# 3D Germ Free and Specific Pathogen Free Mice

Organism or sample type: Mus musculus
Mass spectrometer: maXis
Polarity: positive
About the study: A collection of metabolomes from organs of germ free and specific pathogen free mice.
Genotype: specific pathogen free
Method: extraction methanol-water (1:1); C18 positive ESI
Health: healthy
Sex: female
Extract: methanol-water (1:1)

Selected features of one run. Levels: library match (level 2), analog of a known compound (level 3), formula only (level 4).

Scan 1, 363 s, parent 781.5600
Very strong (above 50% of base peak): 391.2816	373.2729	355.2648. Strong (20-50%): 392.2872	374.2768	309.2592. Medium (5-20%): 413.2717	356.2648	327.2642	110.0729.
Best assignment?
Ion formula C48H77O8+; adduct and structure open. Class: Steroids and steroid derivatives. (p = 0.98).
Peaks: m/z 373.2729 C24H37O3+; m/z 355.2648 C24H35O2+; m/z 309.2592 C23H33+

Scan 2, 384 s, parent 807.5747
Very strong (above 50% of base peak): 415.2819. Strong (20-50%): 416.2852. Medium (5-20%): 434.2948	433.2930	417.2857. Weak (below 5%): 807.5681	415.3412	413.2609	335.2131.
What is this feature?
Ion formula C48H80NaO8+; adduct and structure open. Class: Steroids and steroid derivatives. (p = 0.97).
Peaks: m/z 807.5681 C48H80NaO8+ (precursor); m/z 415.3412 C24H47O5+

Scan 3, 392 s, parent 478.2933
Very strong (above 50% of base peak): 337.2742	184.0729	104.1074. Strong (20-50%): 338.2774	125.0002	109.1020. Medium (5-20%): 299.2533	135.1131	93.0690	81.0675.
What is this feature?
Ion formula C23H45NO7P+; adduct and structure open. Class: Glycerophospholipids. (p = 0.91).
Peaks: m/z 337.2742 C21H37O3+; m/z 184.0729 C5H15NO4P+; m/z 125.0002 C2H6O4P+; m/z 109.1020 C8H13+; m/z 104.1074 C5H14NO+; m/z 93.0690 C7H9+

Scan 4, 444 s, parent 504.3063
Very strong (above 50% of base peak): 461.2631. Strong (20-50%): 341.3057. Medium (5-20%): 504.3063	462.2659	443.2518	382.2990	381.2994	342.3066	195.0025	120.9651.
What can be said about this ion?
Ion formula C23H48NNaO7P+; adduct and structure open. Class: Glycerophospholipids. (p = 1.00).
Peaks: m/z 504.3063 C23H48NNaO7P+ (precursor); m/z 461.2631 C21H43NaO7P+ (loss of C2H5N); m/z 443.2518 C21H41NaO6P+ (loss of C2H7NO); m/z 381.2994 C21H42NaO4+; m/z 341.3057 C21H41O3+; m/z 195.0025 C3H9NaO6P+

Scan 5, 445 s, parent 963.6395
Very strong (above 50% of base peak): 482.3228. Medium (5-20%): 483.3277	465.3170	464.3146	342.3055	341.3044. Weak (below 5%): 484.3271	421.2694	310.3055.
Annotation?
Ion formula C46H97N2O14P2+; adduct and structure open. Class: Glycerophospholipids. (p = 0.95).
Peaks: m/z 482.3228 C23H49NO7P+; m/z 341.3044 C21H41O3+

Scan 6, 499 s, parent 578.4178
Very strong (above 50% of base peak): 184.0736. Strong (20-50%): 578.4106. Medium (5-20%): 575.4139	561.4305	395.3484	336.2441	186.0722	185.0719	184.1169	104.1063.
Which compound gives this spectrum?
LPC 22:1, C30H60NO7P, [M+H]+; lysophosphatidylcholine by its class-specific fragments.
Peaks: m/z 184.0736 C5H15NO4P+; m/z 104.1063 C5H14NO+

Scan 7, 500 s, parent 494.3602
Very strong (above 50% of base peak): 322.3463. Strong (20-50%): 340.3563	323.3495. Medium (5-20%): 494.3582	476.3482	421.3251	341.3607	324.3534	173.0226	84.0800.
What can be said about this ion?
Tentative: LPE O-20:1 (C25H52NO6P, [M+H]+). Double-bond position and branching are not determined. Belongs to ether lysophosphatidylethanolamine.
Peaks: m/z 494.3582 C25H53NO6P+ (precursor); m/z 476.3482 C25H51NO5P+ (loss of H2O); m/z 340.3563 C22H46NO+; m/z 322.3463 C22H44N+

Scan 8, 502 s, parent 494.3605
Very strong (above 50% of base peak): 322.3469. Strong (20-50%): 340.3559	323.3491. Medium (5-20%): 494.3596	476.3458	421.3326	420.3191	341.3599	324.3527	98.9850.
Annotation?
[M+H]+ of LPE O-20:1, C25H52NO6P. (p = 0.94).
Peaks: m/z 494.3596 C25H53NO6P+ (precursor); m/z 340.3559 C22H46NO+; m/z 322.3469 C22H44N+; m/z 98.9850 H4O4P+

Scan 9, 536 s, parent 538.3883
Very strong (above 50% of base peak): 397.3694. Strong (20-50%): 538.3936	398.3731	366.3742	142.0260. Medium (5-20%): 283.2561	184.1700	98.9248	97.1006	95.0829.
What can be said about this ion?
Lipid: LPE 22:0 (C27H56NO7P, [M+H]+).
Peaks: m/z 397.3694 C25H49O3+; m/z 366.3742 C24H48NO+; m/z 184.1700 C11H22NO+; m/z 142.0260 C2H9NO4P+; m/z 97.1006 C7H13+

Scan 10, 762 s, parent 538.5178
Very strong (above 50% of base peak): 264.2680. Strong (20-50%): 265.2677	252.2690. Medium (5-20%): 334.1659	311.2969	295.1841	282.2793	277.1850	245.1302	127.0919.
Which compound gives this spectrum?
Lipid: Cer 18:1;O2/16:0 (C34H67NO3, [M+H]+).
Peaks: m/z 282.2793 C18H36NO+; m/z 264.2680 C18H34N+; m/z 252.2690 C17H34N+
